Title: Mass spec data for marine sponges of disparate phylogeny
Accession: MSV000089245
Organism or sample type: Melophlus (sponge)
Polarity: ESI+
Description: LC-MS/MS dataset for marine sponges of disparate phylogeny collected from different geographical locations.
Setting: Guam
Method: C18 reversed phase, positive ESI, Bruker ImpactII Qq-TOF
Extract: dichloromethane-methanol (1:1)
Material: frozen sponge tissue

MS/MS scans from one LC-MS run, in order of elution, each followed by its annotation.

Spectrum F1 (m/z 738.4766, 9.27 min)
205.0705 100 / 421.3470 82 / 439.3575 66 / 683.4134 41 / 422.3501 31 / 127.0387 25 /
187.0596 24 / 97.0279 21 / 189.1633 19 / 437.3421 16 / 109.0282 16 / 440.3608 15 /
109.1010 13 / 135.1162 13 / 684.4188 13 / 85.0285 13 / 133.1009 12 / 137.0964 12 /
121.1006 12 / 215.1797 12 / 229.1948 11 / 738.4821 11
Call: Likely formula C40H64O11 ([M+NH4]+, ion C40H68NO11+). Confidence 0.97.
Fragment ions: 85.0285 C4H5O2+; 97.0279 C5H5O2+; 109.0282 C6H5O2+; 109.1010 C8H13+; 121.1006 C9H13+; 127.0387 C6H7O3+; 133.1009 C10H13+; 135.1162 C10H15+; 137.0964 C9H13O+; 187.0596 C8H11O5+; 189.1633 C14H21+; 205.0705 C8H13O6+; 215.1797 C16H23+; 229.1948 C17H25+; 421.3470 C30H45O+; 437.3421 C30H45O2+; 439.3575 C30H47O2+; 738.4821 C40H68NO11+ precursor

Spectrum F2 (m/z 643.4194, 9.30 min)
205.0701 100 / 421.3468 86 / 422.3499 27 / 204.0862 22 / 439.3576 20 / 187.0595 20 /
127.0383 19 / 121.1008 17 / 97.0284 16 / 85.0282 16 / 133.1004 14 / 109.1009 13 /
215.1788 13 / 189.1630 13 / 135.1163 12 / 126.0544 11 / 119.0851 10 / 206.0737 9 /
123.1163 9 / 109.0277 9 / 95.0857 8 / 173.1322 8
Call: The ion is C38H59O8+. Confidence 0.99.
Fragment ions: 85.0282 C4H5O2+; 95.0857 C7H11+; 97.0284 C5H5O2+; 109.0277 C6H5O2+; 109.1009 C8H13+; 119.0851 C9H11+; 121.1008 C9H13+; 123.1163 C9H15+; 127.0383 C6H7O3+; 133.1004 C10H13+; 135.1163 C10H15+; 173.1322 C13H17+; 187.0595 C8H11O5+; 189.1630 C14H21+; 205.0701 C8H13O6+; 215.1788 C16H23+; 421.3468 C30H45O+; 439.3576 C30H47O2+

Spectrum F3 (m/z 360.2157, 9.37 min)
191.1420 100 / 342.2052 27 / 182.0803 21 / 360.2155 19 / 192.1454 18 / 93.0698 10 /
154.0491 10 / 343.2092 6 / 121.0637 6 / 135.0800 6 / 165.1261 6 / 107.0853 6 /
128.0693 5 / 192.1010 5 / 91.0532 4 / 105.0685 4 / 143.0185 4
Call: The ion is C21H30NO4+. Confidence 0.99.
Fragment ions: 91.0532 C7H7+; 93.0698 C7H9+; 107.0853 C8H11+; 121.0637 C8H9O+; 128.0693 C6H10NO2+; 135.0800 C9H11O+; 154.0491 C7H8NO3+; 165.1261 C11H17O+; 182.0803 C9H12NO3+; 191.1420 C13H19O+; 192.1010 C11H14NO2+; 342.2052 C21H28NO3+; 360.2155 C21H30NO4+ precursor

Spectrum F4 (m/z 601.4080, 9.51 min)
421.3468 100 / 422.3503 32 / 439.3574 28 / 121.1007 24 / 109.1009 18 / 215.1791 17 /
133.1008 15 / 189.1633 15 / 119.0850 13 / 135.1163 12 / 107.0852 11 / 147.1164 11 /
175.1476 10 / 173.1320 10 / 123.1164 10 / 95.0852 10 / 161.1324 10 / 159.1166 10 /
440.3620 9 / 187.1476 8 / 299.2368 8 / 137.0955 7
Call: The ion is C36H57O7+. Confidence 0.99.
Fragment ions: 95.0852 C7H11+; 107.0852 C8H11+; 109.1009 C8H13+; 119.0850 C9H11+; 121.1007 C9H13+; 123.1164 C9H15+; 133.1008 C10H13+; 135.1163 C10H15+; 137.0955 C9H13O+; 147.1164 C11H15+; 159.1166 C12H15+; 161.1324 C12H17+; 173.1320 C13H17+; 175.1476 C13H19+; 187.1476 C14H19+; 189.1633 C14H21+; 215.1791 C16H23+; 299.2368 C21H31O+; 421.3468 C30H45O+; 439.3574 C30H47O2+

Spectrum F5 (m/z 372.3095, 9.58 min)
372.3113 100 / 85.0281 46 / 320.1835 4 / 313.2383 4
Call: The ion is C21H42NO4+. Likely class: Fatty Acyls. Confidence 0.96.
Fragment ions: 85.0281 C4H5O2+; 313.2383 C18H33O4+; 372.3113 C21H42NO4+ precursor

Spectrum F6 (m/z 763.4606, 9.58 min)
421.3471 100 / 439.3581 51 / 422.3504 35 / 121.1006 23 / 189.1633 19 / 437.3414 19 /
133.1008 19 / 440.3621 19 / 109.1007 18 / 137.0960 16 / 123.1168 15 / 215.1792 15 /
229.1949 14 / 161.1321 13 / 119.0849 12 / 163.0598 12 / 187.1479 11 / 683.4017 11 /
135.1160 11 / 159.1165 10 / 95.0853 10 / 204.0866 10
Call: The ion is C42H67O12+. Confidence 0.99.
Fragment ions: 95.0853 C7H11+; 109.1007 C8H13+; 119.0849 C9H11+; 121.1006 C9H13+; 123.1168 C9H15+; 133.1008 C10H13+; 135.1160 C10H15+; 137.0960 C9H13O+; 159.1165 C12H15+; 161.1321 C12H17+; 163.0598 C6H11O5+; 187.1479 C14H19+; 189.1633 C14H21+; 215.1792 C16H23+; 229.1949 C17H25+; 421.3471 C30H45O+; 437.3414 C30H45O2+; 439.3581 C30H47O2+; 683.4017 C36H59O12+

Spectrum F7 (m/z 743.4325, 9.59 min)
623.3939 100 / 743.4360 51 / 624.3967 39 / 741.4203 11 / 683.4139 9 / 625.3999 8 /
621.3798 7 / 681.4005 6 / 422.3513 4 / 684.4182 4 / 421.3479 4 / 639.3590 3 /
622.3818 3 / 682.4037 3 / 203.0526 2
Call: Likely formula C40H64O11 ([M+Na]+, ion C40H64NaO11+). Confidence 0.98.
Fragment ions: 621.3798 C38H53O7+; 743.4360 C40H64NaO11+ precursor

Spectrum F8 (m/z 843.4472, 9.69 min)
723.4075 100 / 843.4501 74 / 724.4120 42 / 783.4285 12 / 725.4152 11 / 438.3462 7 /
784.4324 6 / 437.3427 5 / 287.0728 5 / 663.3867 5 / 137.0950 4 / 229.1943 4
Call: Likely formula C44H68O14 ([M+Na]+, ion C44H68NaO14+). Likely class: Prenol lipids. Confidence 0.98.
Ranked candidates for C44H68O14 [M+Na]+: pouoside D, CC(=O)OC(C=C(C)C(CC1C(C)=CCC(=O)C1(C)C)OC(C)=O)CC=C(C)CCC1C(C)(OC(C)=O)CCC(OC2OC(CO)C(O)C(O)C2OC(C)=O)C1(C)C (0.13); not listed (0.87)
Fragment ions: 137.0950 C9H13O+; 229.1943 C17H25+; 287.0728 C10H16NaO8+; 437.3427 C30H45O2+; 663.3867 C38H56NaO8+; 843.4501 C44H68NaO14+ precursor

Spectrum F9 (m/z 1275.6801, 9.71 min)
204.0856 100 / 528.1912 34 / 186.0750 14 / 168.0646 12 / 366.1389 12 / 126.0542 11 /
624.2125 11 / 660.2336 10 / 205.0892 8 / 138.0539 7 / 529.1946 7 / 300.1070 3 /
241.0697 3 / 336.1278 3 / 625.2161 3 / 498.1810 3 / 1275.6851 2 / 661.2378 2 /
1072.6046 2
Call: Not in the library, but it fragments like Sarasinoside A1 (CC(=O)NC1C(OC2COC(OC3CCC4(C)C5=C(CCC4C3(C)C)C3CCC(C(C)CC(=O)C=C(C)C)C3(C)CC5)C(OC3OC(COC4OC(CO)C(O)C(O)C4OC4OC(CO)C(O)C(O)C4O)C(O)C(O)C3NC(C)=O)C2O)OC(CO)C(O)C1O) offset by -13.9793 = +H2 -O. Ion C62H103N2O25+, neutral C62H102N2O25. Suggests a carbonyl reduced to CH2.
Fragment ions: 126.0542 C6H8NO2+; 138.0539 C7H8NO2+; 168.0646 C8H10NO3+; 186.0750 C8H12NO4+; 204.0856 C8H14NO5+; 241.0697 C11H13O6+; 300.1070 C13H18NO7+; 336.1278 C13H22NO9+; 366.1389 C14H24NO10+; 1072.6046 C54H90NO20+; 1275.6851 C62H103N2O25+ precursor

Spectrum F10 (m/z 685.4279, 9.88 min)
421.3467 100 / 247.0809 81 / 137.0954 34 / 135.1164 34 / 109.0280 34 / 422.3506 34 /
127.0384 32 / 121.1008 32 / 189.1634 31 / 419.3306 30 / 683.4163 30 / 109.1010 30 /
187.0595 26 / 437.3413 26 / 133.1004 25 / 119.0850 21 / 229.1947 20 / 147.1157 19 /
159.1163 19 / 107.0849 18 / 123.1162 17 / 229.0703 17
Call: The ion is C40H61O9+. Confidence 0.93.
Fragment ions: 107.0849 C8H11+; 109.0280 C6H5O2+; 109.1010 C8H13+; 119.0850 C9H11+; 121.1008 C9H13+; 123.1162 C9H15+; 127.0384 C6H7O3+; 133.1004 C10H13+; 135.1164 C10H15+; 137.0954 C9H13O+; 147.1157 C11H15+; 159.1163 C12H15+; 187.0595 C8H11O5+; 189.1634 C14H21+; 229.0703 C10H13O6+; 229.1947 C17H25+; 247.0809 C10H15O7+; 419.3306 C30H43O+; 421.3467 C30H45O+; 437.3413 C30H45O2+

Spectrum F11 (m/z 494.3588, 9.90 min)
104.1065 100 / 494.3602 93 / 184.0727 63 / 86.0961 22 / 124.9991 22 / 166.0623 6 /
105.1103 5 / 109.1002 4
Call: Lipid LPC O-17:1 (C25H52NO6P, [M+H]+); chains and positions are not fixed. Confidence 0.92.
Fragment ions: 86.0961 C5H12N+; 104.1065 C5H14NO+; 124.9991 C2H6O4P+; 166.0623 C5H13NO3P+; 184.0727 C5H15NO4P+; 494.3602 C25H53NO6P+ precursor

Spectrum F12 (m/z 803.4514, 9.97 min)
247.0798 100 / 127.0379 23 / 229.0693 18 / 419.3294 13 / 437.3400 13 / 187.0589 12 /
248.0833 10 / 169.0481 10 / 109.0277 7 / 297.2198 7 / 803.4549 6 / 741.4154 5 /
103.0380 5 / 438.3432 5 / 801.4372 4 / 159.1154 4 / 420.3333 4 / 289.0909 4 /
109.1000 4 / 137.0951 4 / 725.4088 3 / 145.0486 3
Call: The ion is C44H67O13+. Confidence 0.95.
Fragment ions: 103.0380 C4H7O3+; 109.0277 C6H5O2+; 127.0379 C6H7O3+; 159.1154 C12H15+; 169.0481 C8H9O4+; 187.0589 C8H11O5+; 229.0693 C10H13O6+; 247.0798 C10H15O7+; 297.2198 C21H29O+; 419.3294 C30H43O+; 437.3400 C30H45O2+; 741.4154 C42H61O11+; 803.4549 C44H67O13+ precursor

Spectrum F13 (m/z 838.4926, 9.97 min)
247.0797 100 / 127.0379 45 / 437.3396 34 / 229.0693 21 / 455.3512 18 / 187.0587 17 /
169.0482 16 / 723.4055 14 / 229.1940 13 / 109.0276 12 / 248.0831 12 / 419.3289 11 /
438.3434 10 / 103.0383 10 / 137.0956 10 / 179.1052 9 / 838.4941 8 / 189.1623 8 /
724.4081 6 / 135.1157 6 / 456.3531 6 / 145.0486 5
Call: Likely formula C44H68O14 ([M+NH4]+, ion C44H72NO14+). Confidence 0.99.
Fragment ions: 103.0383 C4H7O3+; 109.0276 C6H5O2+; 127.0379 C6H7O3+; 135.1157 C10H15+; 137.0956 C9H13O+; 145.0486 C6H9O4+; 169.0482 C8H9O4+; 179.1052 C11H15O2+; 187.0587 C8H11O5+; 189.1623 C14H21+; 229.0693 C10H13O6+; 229.1940 C17H25+; 247.0797 C10H15O7+; 419.3289 C30H43O+; 437.3396 C30H45O2+; 455.3512 C30H47O3+; 723.4055 C42H59O10+; 838.4941 C44H72NO14+ precursor

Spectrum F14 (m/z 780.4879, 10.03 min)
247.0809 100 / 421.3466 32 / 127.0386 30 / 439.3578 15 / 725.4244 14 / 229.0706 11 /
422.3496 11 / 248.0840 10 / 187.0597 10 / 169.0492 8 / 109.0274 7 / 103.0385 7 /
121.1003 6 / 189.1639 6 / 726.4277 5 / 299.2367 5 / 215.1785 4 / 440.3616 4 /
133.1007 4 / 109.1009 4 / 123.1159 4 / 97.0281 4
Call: Likely formula C42H66O12 ([M+NH4]+, ion C42H70NO12+). Confidence 0.99.
Fragment ions: 103.0385 C4H7O3+; 109.0274 C6H5O2+; 121.1003 C9H13+; 127.0386 C6H7O3+; 133.1007 C10H13+; 169.0492 C8H9O4+; 187.0597 C8H11O5+; 189.1639 C14H21+; 215.1785 C16H23+; 229.0706 C10H13O6+; 247.0809 C10H15O7+; 299.2367 C21H31O+; 421.3466 C30H45O+; 439.3578 C30H47O2+

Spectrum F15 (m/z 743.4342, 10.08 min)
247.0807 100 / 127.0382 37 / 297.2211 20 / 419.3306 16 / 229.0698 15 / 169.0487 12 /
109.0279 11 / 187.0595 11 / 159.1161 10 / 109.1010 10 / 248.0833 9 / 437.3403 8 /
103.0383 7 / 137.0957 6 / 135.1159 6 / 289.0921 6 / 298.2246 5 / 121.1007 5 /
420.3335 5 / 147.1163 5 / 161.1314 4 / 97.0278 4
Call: The ion is C42H63O11+. Confidence 0.93.
Fragment ions: 97.0278 C5H5O2+; 103.0383 C4H7O3+; 109.0279 C6H5O2+; 109.1010 C8H13+; 121.1007 C9H13+; 127.0382 C6H7O3+; 135.1159 C10H15+; 137.0957 C9H13O+; 147.1163 C11H15+; 159.1161 C12H15+; 161.1314 C12H17+; 169.0487 C8H9O4+; 187.0595 C8H11O5+; 229.0698 C10H13O6+; 247.0807 C10H15O7+; 289.0921 C12H17O8+; 297.2211 C21H29O+; 419.3306 C30H43O+; 437.3403 C30H45O2+

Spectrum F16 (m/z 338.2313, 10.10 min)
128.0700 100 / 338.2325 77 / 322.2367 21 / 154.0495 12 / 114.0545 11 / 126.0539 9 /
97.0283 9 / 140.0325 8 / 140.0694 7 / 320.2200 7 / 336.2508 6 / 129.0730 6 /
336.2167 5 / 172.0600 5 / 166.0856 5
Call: The ion is C19H32NO4+. Confidence 0.94.
Fragment ions: 97.0283 C5H5O2+; 114.0545 C5H8NO2+; 126.0539 C6H8NO2+; 128.0700 C6H10NO2+; 140.0694 C7H10NO2+; 154.0495 C7H8NO3+; 166.0856 C9H12NO2+; 172.0600 C7H10NO4+; 320.2200 C19H30NO3+; 338.2325 C19H32NO4+ precursor

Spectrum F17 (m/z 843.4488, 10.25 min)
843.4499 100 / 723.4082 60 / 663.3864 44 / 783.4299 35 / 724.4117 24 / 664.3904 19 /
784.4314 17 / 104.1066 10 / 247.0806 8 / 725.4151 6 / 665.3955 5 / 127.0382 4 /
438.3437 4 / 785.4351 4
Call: Likely formula C44H68O14 ([M+Na]+, ion C44H68NaO14+). Likely class: Prenol lipids. Confidence 0.95.
Ranked candidates for C44H68O14 [M+Na]+: pouoside D, CC(=O)OC(C=C(C)C(CC1C(C)=CCC(=O)C1(C)C)OC(C)=O)CC=C(C)CCC1C(C)(OC(C)=O)CCC(OC2OC(CO)C(O)C(O)C2OC(C)=O)C1(C)C (0.13); not listed (0.87)
Fragment ions: 127.0382 C6H7O3+; 247.0806 C10H15O7+; 663.3864 C38H56NaO8+; 843.4499 C44H68NaO14+ precursor

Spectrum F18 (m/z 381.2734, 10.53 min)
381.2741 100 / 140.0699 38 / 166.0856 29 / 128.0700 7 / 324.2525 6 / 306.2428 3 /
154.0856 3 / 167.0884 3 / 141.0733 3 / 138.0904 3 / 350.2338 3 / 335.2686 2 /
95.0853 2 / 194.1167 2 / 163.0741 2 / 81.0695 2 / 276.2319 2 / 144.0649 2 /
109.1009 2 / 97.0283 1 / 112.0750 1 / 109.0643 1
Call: Level 3: related to the [M+H]+ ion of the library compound, CCCCCCCCCCCC(=O)c1c(O)c(C)n(C)c1O, with +C3H5NO (+71.0371 Da). Likely C21H36N2O4, observed as [M+H]+. The link is tentative.
Fragment ions: 81.0695 C6H9+; 95.0853 C7H11+; 97.0283 C5H5O2+; 109.0643 C7H9O+; 109.1009 C8H13+; 112.0750 C6H10NO+; 128.0700 C6H10NO2+; 138.0904 C8H12NO+; 140.0699 C7H10NO2+; 154.0856 C8H12NO2+; 163.0741 C10H11O2+; 166.0856 C9H12NO2+; 194.1167 C11H16NO2+; 335.2686 C20H35N2O2+; 381.2741 C21H37N2O4+ precursor

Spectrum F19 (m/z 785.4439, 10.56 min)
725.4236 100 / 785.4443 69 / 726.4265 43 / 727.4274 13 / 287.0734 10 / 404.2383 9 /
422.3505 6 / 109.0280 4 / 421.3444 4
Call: Likely formula C42H66O12 ([M+Na]+, ion C42H66NaO12+). Likely class: Prenol lipids. Confidence 0.97.
Fragment ions: 109.0280 C6H5O2+; 785.4443 C42H66NaO12+ precursor

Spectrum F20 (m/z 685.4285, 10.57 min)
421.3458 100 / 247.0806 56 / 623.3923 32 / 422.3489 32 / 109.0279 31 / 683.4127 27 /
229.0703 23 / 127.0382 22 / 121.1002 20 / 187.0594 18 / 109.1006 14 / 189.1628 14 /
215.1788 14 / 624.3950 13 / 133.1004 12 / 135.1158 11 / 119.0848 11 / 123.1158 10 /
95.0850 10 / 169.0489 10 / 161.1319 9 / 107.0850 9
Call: The ion is C40H61O9+. Confidence 0.93.
Fragment ions: 95.0850 C7H11+; 107.0850 C8H11+; 109.0279 C6H5O2+; 109.1006 C8H13+; 119.0848 C9H11+; 121.1002 C9H13+; 123.1158 C9H15+; 127.0382 C6H7O3+; 133.1004 C10H13+; 135.1158 C10H15+; 161.1319 C12H17+; 169.0489 C8H9O4+; 187.0594 C8H11O5+; 189.1628 C14H21+; 215.1788 C16H23+; 229.0703 C10H13O6+; 247.0806 C10H15O7+; 421.3458 C30H45O+; 623.3923 C38H55O7+
